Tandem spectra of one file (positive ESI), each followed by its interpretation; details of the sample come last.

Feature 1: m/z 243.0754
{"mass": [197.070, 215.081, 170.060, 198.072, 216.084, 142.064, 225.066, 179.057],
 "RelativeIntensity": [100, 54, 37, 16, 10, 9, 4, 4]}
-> The ion is C13H11N2O3+. Estimated probability 1.00. Eluted at 154 s.
Annotated peaks: 225.066 C13H9N2O2+ (loss of H2O); 215.081 C12H11N2O2+ (loss of CO); 197.070 C12H9N2O+ (loss of CH2O2); 170.060 C11H8NO+ (loss of C2H3NO2); 142.064 C10H8N+

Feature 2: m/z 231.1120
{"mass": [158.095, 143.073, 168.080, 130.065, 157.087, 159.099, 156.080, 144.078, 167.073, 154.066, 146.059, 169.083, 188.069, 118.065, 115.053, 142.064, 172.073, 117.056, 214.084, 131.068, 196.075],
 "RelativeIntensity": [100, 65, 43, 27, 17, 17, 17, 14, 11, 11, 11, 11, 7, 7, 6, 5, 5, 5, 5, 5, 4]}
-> Putatively Tetrahydroharman-3-carboxylic acid (C13H14N2O2, [M+H]+): CC1NC(C(=O)O)Cc2c1[nH]c1ccccc21. Belongs to Alkaloids and derivatives > Harmala alkaloids. Eluted at 159 s.
Annotated peaks: 168.080 C12H10N+ (loss of CH5NO2); 158.095 C11H12N+ (loss of C2H3NO2); 156.080 C11H10N+ (loss of C2H5NO2); 154.066 C11H8N+ (loss of C2H7NO2); 146.059 C9H8NO+ (loss of C4H7NO); 142.064 C10H8N+ (loss of C3H7NO2); 130.065 C9H8N+ indolylmethyl (quinolinium); 118.065 C8H8N+; 115.053 C9H7+

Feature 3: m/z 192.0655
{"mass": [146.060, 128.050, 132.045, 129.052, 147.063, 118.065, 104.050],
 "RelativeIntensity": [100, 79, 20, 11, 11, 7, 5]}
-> (2-oxo-2,3-dihydro-1H-indol-3-yl)acetic acid, C10H9NO3, [M+H]+, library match (level 2). SMILES c1ccc2c(c1)N=C(O)C2CC(=O)O Alternative with the same formula: 2-oxo-1,2,3,4-tetrahydroquinoline-4-carboxylic acid (O=C1CC(C(=O)O)c2ccccc2N1). (Indoles and derivatives). Eluted at 175 s.
Annotated peaks: 146.060 C9H8NO+ (loss of CH2O2); 132.045 C8H6NO+ (loss of C2H4O2); 128.050 C9H6N+ (loss of CH2O2 + H2O); 118.065 C8H8N+ (loss of C2H2O3); 104.050 C7H6N+ (loss of C3H4O3)

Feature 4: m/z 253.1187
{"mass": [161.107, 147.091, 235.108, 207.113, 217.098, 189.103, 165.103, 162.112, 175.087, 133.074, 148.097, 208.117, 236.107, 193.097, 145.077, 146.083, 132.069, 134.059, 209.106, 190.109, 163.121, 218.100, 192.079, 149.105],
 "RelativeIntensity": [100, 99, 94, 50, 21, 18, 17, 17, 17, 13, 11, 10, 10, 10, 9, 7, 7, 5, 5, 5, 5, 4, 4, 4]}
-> Likely formula C12H16N2O4 ([M+H]+, ion C12H17N2O4+). Likely class: Diazines. Estimated probability 0.99. Eluted at 220 s.
Ranked candidates for C12H16N2O4 [M+H]+: 3-ethyl-2,5-pyrazinedipropanoic acid, CCc1nc(CCC(=O)O)cnc1CCC(=O)O (0.43); Cc1nc(CCC(=O)O)c(C)nc1CCC(=O)O (0.11); O=C(O)CCCc1cnc(CCCC(=O)O)cn1 (in silico) (0.03); something else (0.43)
Annotated peaks: 235.108 C12H15N2O3+ (loss of H2O); 217.098 C12H13N2O2+ (loss of 2 H2O); 207.113 C11H15N2O2+ (loss of CH2O2); 193.097 C10H13N2O2+ (loss of C2H4O2); 189.103 C11H13N2O+ (loss of CH2O2 + H2O); 175.087 C10H11N2O+ (loss of C2H6O3); 165.103 C9H13N2O+ (loss of C3H4O3); 161.107 C10H13N2+ (loss of C2H4O4); 149.105 C9H13N2+; 147.091 C9H11N2+; 145.077 C9H9N2+; 134.059 C8H8NO+; 133.074 C8H9N2+

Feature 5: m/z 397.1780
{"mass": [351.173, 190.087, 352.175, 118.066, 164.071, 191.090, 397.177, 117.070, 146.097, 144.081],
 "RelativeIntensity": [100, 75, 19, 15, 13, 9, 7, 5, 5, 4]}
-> Formula C22H24N2O5, ion [M+H]+. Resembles Benazeprilat (O=C(O)CN1C(=O)C(NC(CCc2ccccc2)C(=O)O)CCc2ccccc21) but not peak for peak; possibly an isomer. Belongs to Organic acids and derivatives > Carboxylic acids and derivatives. Eluted at 259 s.
Annotated peaks: 397.177 C22H25N2O5+ precursor; 351.173 C21H23N2O3+ (loss of CH2O2); 190.087 C11H12NO2+; 164.071 C9H10NO2+; 146.097 C10H12N+; 144.081 C10H10N+; 118.066 C8H8N+; 117.070 C9H9+

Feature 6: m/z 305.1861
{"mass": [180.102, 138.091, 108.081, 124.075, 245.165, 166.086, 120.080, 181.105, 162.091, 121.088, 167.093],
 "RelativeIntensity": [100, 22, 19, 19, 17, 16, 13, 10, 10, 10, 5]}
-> The ion is C17H25N2O3+. Estimated probability 0.98. Eluted at 282 s.
Annotated peaks: 245.165 C15H21N2O+ (loss of C2H4O2); 180.102 C10H14NO2+; 166.086 C9H12NO2+; 162.091 C10H12NO+; 138.091 C8H12NO+; 124.075 C7H10NO+; 120.080 C8H10N+; 108.081 C7H10N+

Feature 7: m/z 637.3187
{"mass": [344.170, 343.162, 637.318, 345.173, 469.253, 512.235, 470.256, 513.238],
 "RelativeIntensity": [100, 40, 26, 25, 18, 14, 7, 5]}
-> Unknown. Eluted at 298 s.

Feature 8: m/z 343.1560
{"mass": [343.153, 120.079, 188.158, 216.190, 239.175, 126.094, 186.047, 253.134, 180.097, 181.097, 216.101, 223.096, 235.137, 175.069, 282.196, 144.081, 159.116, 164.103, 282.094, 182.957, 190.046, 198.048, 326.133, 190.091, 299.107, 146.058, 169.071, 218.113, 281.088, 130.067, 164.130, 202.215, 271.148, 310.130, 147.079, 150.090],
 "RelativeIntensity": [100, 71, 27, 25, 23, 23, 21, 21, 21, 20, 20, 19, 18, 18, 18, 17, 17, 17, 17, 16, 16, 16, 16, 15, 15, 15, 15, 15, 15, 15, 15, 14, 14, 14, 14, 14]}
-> Not annotated. Eluted at 307 s.

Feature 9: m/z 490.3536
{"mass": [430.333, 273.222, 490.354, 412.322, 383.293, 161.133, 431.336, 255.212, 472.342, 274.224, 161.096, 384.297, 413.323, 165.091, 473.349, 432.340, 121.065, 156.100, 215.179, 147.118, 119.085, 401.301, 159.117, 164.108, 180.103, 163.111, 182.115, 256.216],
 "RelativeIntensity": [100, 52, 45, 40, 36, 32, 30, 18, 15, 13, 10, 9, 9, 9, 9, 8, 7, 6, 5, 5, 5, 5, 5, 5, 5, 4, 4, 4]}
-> The ion is C29H48NO5+. Likely class: Steroids and steroid derivatives. Estimated probability 1.00. Eluted at 371 s.
Annotated peaks: 490.354 C29H48NO5+ precursor; 472.342 C29H46NO4+ (loss of H2O); 430.333 C27H44NO3+ (loss of C2H4O2); 413.323 C24H45O5+ (loss of C5H3N); 412.322 C27H42NO2+ (loss of C2H6O3); 401.301 C26H41O3+ (loss of C3H7NO2); 383.293 C26H39O2+; 273.222 C19H29O+; 255.212 C19H27+; 215.179 C16H23+; 182.115 C10H16NO2+; 180.103 C10H14NO2+; 165.091 C10H13O2+; 164.108 C10H14NO+; 163.111 C11H15O+; 161.133 C12H17+; 161.096 C11H13O+; 159.117 C12H15+; 156.100 C8H14NO2+; 147.118 C11H15+; 121.065 C8H9O+; 119.085 C9H11+

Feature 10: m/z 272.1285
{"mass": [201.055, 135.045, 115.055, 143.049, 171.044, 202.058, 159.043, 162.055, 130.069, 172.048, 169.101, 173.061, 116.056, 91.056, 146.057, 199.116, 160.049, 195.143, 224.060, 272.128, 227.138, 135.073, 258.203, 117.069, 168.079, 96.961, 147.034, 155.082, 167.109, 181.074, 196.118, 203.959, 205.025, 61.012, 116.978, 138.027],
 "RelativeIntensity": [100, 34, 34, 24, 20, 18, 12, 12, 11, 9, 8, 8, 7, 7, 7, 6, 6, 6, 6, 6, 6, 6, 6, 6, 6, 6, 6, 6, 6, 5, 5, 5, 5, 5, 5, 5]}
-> Tentative: Piperyline (C16H17NO3, [M+H]+), O=C(C=CC=Cc1ccc2c(c1)OCO2)N1CCCC1, or a close isomer. Class: Organoheterocyclic compounds / Benzodioxoles. Eluted at 414 s.
Annotated peaks: 272.128 C16H18NO3+ precursor; 201.055 C12H9O3+ (loss of C4H9N); 173.061 C11H9O2+ (loss of C5H9NO); 171.044 C11H7O2+; 159.043 C10H7O2+; 143.049 C10H7O+; 135.045 C8H7O2+; 117.069 C9H9+; 115.055 C9H7+

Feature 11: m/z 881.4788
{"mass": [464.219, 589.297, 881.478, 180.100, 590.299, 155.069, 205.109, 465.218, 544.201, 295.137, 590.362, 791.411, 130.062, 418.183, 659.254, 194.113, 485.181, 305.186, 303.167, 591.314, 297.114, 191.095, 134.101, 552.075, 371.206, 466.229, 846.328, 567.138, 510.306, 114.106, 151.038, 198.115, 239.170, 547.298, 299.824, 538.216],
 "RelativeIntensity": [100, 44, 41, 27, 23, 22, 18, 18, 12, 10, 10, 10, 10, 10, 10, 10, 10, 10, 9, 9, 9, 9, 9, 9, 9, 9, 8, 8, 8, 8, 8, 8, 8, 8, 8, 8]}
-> No confident match or formula. Eluted at 434 s.

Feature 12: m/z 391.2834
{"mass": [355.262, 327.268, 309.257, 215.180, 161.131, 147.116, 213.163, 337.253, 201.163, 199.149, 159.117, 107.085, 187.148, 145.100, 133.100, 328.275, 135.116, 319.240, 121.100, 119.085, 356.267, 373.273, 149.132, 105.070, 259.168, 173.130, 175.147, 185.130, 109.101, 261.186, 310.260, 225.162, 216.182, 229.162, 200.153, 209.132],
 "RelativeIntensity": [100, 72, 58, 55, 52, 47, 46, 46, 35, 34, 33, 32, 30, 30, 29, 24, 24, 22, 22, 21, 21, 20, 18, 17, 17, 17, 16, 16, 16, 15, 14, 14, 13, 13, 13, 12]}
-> Neutral formula C24H38O4 ([M+H]+); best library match 12-Ketolithocholic acid, SMILES CC(CCC(=O)O)C1CCC2C3CCC4CC(O)CCC4(C)C3CC(=O)C12C. Belongs to Lipids and lipid-like molecules / Steroids and steroid derivatives. Eluted at 451 s.
Annotated peaks: 373.273 C24H37O3+ (loss of H2O); 355.262 C24H35O2+ (loss of 2 H2O); 337.253 C24H33O+ (loss of 3 H2O); 327.268 C23H35O+ (loss of CH2O2 + H2O); 319.240 C24H31+ (loss of H8O4); 309.257 C23H33+ (loss of CH6O4); 261.186 C17H25O2+; 259.168 C17H23O2+; 215.180 C16H23+; 213.163 C16H21+; 201.163 C15H21+; 199.149 C15H19+; 187.148 C14H19+; 185.130 C14H17+; 175.147 C13H19+; 173.130 C13H17+; 161.131 C12H17+; 159.117 C12H15+; 149.132 C11H17+; 147.116 C11H15+; 145.100 C11H13+; 135.116 C10H15+; 133.100 C10H13+; 121.100 C9H13+; 119.085 C9H11+; 109.101 C8H13+; 107.085 C8H11+; 105.070 C8H9+

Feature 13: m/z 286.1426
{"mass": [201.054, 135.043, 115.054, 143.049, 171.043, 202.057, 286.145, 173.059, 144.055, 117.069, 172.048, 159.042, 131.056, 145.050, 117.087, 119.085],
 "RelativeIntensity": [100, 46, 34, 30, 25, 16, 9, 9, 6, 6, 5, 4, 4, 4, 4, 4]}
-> Tentative: Piperine (C17H19NO3, [M+H]+), O=C(C=CC=Cc1ccc2c(c1)OCO2)N1CCCCC1, or a close isomer. (Alkaloids and derivatives). Eluted at 455 s.
Annotated peaks: 286.145 C17H20NO3+ precursor; 201.054 C12H9O3+ (loss of C5H11N); 173.059 C11H9O2+; 171.043 C11H7O2+; 159.042 C10H7O2+; 143.049 C10H7O+; 135.043 C8H7O2+; 117.069 C9H9+; 115.054 C9H7+

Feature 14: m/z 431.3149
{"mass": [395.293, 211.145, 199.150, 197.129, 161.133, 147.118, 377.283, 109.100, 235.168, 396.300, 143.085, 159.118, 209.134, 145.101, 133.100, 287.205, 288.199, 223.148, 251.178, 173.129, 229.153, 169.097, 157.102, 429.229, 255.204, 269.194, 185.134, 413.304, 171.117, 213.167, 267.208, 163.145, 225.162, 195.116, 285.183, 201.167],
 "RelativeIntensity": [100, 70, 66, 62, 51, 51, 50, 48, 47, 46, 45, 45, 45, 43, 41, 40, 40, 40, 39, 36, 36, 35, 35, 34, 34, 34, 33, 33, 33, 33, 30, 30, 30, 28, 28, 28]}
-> The ion is C27H43O4+. Estimated probability 0.99. Eluted at 477 s.
Annotated peaks: 413.304 C27H41O3+ (loss of H2O); 395.293 C27H39O2+ (loss of 2 H2O); 377.283 C27H37O+ (loss of 3 H2O); 285.183 C19H25O2+; 267.208 C20H27+; 235.168 C15H23O2+; 225.162 C17H21+; 223.148 C17H19+; 209.134 C16H17+; 195.116 C15H15+; 185.134 C14H17+; 171.117 C13H15+; 161.133 C12H17+; 159.118 C12H15+; 157.102 C12H13+; 147.118 C11H15+; 145.101 C11H13+; 143.085 C11H11+; 133.100 C10H13+; 109.100 C8H13+

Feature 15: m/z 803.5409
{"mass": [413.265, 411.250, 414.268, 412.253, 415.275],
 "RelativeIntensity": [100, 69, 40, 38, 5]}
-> The ion is C48H76NaO8+. Likely class: Steroids and steroid derivatives. Estimated probability 1.00. Eluted at 479 s.

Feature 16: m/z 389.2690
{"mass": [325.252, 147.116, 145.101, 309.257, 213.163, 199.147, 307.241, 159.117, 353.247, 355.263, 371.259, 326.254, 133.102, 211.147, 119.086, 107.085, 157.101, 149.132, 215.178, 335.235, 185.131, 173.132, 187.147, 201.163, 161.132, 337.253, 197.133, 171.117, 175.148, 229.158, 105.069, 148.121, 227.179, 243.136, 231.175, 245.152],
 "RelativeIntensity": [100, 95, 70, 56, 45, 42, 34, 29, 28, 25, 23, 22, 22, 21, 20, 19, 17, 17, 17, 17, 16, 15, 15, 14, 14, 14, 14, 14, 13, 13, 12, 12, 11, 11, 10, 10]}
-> The ion is C24H37O4+. Likely class: Steroids and steroid derivatives. Estimated probability 1.00. Eluted at 480 s.
Annotated peaks: 371.259 C24H35O3+ (loss of H2O); 353.247 C24H33O2+ (loss of 2 H2O); 335.235 C24H31O+ (loss of 3 H2O); 325.252 C23H33O+ (loss of CH2O2 + H2O); 309.257 C23H33+ (loss of CH4O4); 307.241 C23H31+ (loss of CH6O4); 245.152 C16H21O2+; 243.136 C16H19O2+; 231.175 C16H23O+; 229.158 C16H21O+; 227.179 C17H23+; 215.178 C16H23+; 213.163 C16H21+; 211.147 C16H19+; 201.163 C15H21+; 199.147 C15H19+; 197.133 C15H17+; 187.147 C14H19+; 185.131 C14H17+; 175.148 C13H19+; 173.132 C13H17+; 171.117 C13H15+; 161.132 C12H17+; 159.117 C12H15+; 157.101 C12H13+; 149.132 C11H17+; 147.116 C11H15+; 145.101 C11H13+; 133.102 C10H13+; 119.086 C9H11+; 107.085 C8H11+; 105.069 C8H9+

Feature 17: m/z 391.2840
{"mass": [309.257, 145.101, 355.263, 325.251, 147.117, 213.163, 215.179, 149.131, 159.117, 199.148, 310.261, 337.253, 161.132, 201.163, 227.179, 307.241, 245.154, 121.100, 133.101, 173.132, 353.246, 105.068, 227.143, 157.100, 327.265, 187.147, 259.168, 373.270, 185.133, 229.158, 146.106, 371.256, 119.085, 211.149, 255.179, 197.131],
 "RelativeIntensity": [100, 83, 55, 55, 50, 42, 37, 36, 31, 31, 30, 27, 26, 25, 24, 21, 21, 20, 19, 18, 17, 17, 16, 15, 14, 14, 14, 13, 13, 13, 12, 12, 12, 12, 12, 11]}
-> C24H38O4, [M+H]+: 12-Ketolithocholic acid or an isomer (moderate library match). CC(CCC(=O)O)C1CCC2C3CCC4CC(O)CCC4(C)C3CC(=O)C12C. Belongs to Lipids and lipid-like molecules / Steroids and steroid derivatives. Eluted at 484 s.
Annotated peaks: 373.270 C24H37O3+ (loss of H2O); 355.263 C24H35O2+ (loss of 2 H2O); 337.253 C24H33O+ (loss of 3 H2O); 327.265 C23H35O+ (loss of CH2O2 + H2O); 309.257 C23H33+ (loss of CH6O4); 259.168 C17H23O2+; 245.154 C16H21O2+; 229.158 C16H21O+; 227.179 C17H23+; 215.179 C16H23+; 213.163 C16H21+; 201.163 C15H21+; 199.148 C15H19+; 187.147 C14H19+; 185.133 C14H17+; 173.132 C13H17+; 161.132 C12H17+; 159.117 C12H15+; 157.100 C12H13+; 149.131 C11H17+; 147.117 C11H15+; 145.101 C11H13+; 133.101 C10H13+; 121.100 C9H13+; 119.085 C9H11+; 105.068 C8H9+

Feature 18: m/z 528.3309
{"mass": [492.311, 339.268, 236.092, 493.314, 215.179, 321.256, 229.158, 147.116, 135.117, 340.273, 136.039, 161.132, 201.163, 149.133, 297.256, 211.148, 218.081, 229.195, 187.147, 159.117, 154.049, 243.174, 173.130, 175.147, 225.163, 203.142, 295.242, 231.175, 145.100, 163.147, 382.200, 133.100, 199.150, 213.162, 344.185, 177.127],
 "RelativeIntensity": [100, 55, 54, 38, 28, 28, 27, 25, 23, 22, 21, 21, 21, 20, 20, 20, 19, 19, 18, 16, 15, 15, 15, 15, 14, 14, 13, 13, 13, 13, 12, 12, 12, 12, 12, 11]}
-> Likely formula C31H45NO6 ([M+H]+, ion C31H46NO6+). Likely class: Steroids and steroid derivatives. Estimated probability 0.97. Eluted at 493 s.
Ranked candidates for C31H45NO6 [M+H]+: CC(CCC(=O)Nc1ccc(O)c(C(=O)O)c1)C1CCC2C3CCC4CC(O)CCC4(C)C3CC(O)C12C (in silico) (0.18); CC(CCC(=O)Nc1ccc(O)c(C(=O)O)c1)C1CCC2C3C(O)CC4CC(O)CCC4(C)C3CCC12C (0.06); something else (0.76)
Annotated peaks: 492.311 C31H42NO4+ (loss of 2 H2O); 382.200 C23H28NO4+; 344.185 C20H26NO4+; 339.268 C24H35O+; 321.256 C24H33+; 297.256 C22H33+; 295.242 C22H31+; 243.174 C17H23O+; 236.092 C12H14NO4+; 231.175 C16H23O+; 229.195 C17H25+; 229.158 C16H21O+; 225.163 C17H21+; 218.081 C12H12NO3+; 215.179 C16H23+; 213.162 C16H21+; 211.148 C16H19+; 203.142 C14H19O+; 201.163 C15H21+; 187.147 C14H19+; 177.127 C12H17O+; 175.147 C13H19+; 173.130 C13H17+; 163.147 C12H19+; 161.132 C12H17+; 159.117 C12H15+; 154.049 C7H8NO3+; 149.133 C11H17+; 147.116 C11H15+; 145.100 C11H13+; 136.039 C7H6NO2+; 135.117 C10H15+; 133.100 C10H13+

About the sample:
Species: Homo sapiens
MS platform: maXis
Study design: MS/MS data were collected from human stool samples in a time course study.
Material: stool
Method: maXis instrument, MS/MS
Title: Human Stool Study from Human Stool
